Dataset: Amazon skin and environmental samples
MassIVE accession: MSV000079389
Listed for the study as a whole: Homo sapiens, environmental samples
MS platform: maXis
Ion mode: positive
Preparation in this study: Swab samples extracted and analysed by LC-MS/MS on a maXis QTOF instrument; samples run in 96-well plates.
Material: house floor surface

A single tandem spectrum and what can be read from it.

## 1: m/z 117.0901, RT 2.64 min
87.0441 (13, C4H7O2+), 89.0595 (71, C4H9O2+), 98.0639 (17), 117.0912 (100, C6H13O2+ (precursor))
Ion formula C6H13O2+; adduct and structure open. Estimated probability 0.92.
Structure candidates for C6H12O2 [M+H]+, most likely first: ethyl butanoate, CCCC(=O)OCC (0.07); Ethyl isobutyrate, CCOC(=O)C(C)C (0.06); Butyl acetate, CCCCOC(C)=O (0.05); something else (0.82)
